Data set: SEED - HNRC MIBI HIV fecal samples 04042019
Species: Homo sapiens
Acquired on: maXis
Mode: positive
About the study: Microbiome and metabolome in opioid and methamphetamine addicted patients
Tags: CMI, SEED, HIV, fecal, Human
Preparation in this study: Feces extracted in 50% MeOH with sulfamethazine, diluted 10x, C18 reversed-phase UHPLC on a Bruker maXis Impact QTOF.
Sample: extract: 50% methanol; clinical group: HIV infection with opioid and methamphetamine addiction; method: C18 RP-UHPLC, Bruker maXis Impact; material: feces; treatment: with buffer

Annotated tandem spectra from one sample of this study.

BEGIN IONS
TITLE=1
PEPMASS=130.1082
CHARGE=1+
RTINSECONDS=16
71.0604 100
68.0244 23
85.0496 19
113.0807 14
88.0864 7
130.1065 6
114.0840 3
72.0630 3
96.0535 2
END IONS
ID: C4H12N5+; most likely C4H11N5 as [M+H]+. No structure assigned. Estimated probability 1.00.
Fragment ions: m/z 88.0864 C3H10N3+ (loss of CH2N2); m/z 71.0604 C3H7N2+ (loss of CH5N3)

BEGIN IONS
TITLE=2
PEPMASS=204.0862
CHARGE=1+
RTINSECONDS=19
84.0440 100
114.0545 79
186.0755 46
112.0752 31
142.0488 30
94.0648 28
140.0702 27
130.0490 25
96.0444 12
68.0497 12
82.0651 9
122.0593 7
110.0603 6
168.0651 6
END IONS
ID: Composition C8H14NO5+; not identified further. Estimated probability 1.00.
Fragment ions: m/z 186.0755 C8H12NO4+ (loss of H2O); m/z 168.0651 C8H10NO3+ (loss of 2 H2O); m/z 142.0488 C6H8NO3+ (loss of C2H6O2); m/z 140.0702 C7H10NO2+ (loss of CH2O2 + H2O); m/z 130.0490 C5H8NO3+ (loss of C3H6O2); m/z 122.0593 C7H8NO+ (loss of CH6O4); m/z 114.0545 C5H8NO2+ (loss of C3H6O3); m/z 112.0752 C6H10NO+ (loss of C2H4O4); m/z 110.0603 C6H8NO+ (loss of C2H6O4); m/z 96.0444 C5H6NO+ (loss of C3H8O4); m/z 94.0648 C6H8N+ (loss of C2H6O5); m/z 84.0440 C4H6NO+ (loss of C4H8O4); m/z 82.0651 C5H8N+ (loss of C3H6O5); m/z 68.0497 C4H6N+ (loss of C4H8O5)

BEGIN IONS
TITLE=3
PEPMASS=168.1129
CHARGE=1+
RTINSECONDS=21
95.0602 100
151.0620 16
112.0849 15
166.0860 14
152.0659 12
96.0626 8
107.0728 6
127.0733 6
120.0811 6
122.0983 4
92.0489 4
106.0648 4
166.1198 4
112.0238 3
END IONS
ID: C8H14N3O+; most likely C8H13N3O as [M+H]+. No structure assigned. Estimated probability 0.96.
Fragment ions: m/z 95.0602 C5H7N2+ (loss of C3H7NO); m/z 92.0489 C6H6N+ (loss of C2H8N2O)

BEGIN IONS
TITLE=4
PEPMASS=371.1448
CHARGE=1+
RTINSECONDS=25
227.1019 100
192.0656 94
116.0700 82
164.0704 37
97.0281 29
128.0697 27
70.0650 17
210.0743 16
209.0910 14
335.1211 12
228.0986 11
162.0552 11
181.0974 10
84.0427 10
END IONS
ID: Composition C16H23N2O8+; not identified further. Estimated probability 1.00.
Fragment ions: m/z 228.0986 C11H16O5+•; m/z 227.1019 C10H15N2O4+ (loss of C6H8O4); m/z 209.0910 C10H13N2O3+ (loss of C6H10O5); m/z 192.0656 C10H10NO3+ (loss of C6H13NO5); m/z 181.0974 C9H13N2O2+ (loss of C7H10O6); m/z 164.0704 C9H10NO2+; m/z 162.0552 C9H8NO2+; m/z 128.0697 C6H10NO2+; m/z 116.0700 C5H10NO2+; m/z 97.0281 C5H5O2+; m/z 70.0650 C4H8N+

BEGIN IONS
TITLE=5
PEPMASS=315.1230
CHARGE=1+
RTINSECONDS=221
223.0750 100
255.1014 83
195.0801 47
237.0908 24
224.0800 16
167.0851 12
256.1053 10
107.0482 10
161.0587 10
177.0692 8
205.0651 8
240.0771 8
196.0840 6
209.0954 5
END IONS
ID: C18H19O5+; most likely C18H18O5 as [M+H]+. No structure assigned. Estimated probability 0.92.
Fragment ions: m/z 255.1014 C16H15O3+ (loss of C2H4O2); m/z 237.0908 C16H13O2+ (loss of C2H6O3); m/z 223.0750 C15H11O2+ (loss of C3H8O3); m/z 209.0954 C15H13O+ (loss of C3H6O4); m/z 205.0651 C15H9O+ (loss of C3H10O4); m/z 195.0801 C14H11O+ (loss of C4H8O4); m/z 177.0692 C14H9+ (loss of C4H10O5); m/z 167.0851 C13H11+ (loss of C5H8O5); m/z 161.0587 C10H9O2+ (loss of C8H10O3); m/z 107.0482 C7H7O+

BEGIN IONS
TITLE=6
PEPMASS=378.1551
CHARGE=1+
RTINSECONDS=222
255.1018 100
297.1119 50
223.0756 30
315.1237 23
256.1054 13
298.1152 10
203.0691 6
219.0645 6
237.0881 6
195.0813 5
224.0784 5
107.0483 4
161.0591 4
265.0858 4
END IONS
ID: C19H24NO7+; most likely C19H20O7 as [M+NH4]+. No structure assigned. Estimated probability 0.95.
Fragment ions: m/z 297.1119 C18H17O4+ (loss of CH7NO3); m/z 255.1018 C16H15O3+ (loss of C3H9NO4); m/z 219.0645 C12H11O4+ (loss of C7H13NO3); m/z 203.0691 C12H11O3+ (loss of C7H13NO4); m/z 161.0591 C10H9O2+; m/z 107.0483 C7H7O+

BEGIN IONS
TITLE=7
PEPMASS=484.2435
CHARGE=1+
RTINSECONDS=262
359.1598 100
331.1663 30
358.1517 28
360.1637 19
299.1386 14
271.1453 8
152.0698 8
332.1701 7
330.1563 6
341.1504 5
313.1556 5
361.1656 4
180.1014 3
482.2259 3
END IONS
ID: Composition C26H34N3O6+; not identified further. Estimated probability 0.98.
Fragment ions: m/z 359.1598 C19H23N2O5+ (loss of C7H11NO); m/z 358.1517 C19H22N2O5+•; m/z 331.1663 C21H21N3O+•; m/z 299.1386 C17H19N2O3+ (loss of C9H15NO3); m/z 152.0698 C8H10NO2+

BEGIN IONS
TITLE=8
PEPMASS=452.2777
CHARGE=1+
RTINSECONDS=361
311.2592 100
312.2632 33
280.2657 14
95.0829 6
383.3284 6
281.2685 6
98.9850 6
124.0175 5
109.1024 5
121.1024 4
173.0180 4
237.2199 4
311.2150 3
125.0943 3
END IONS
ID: Lipid: LPE 16:1 (C21H42NO7P, [M+H]+).
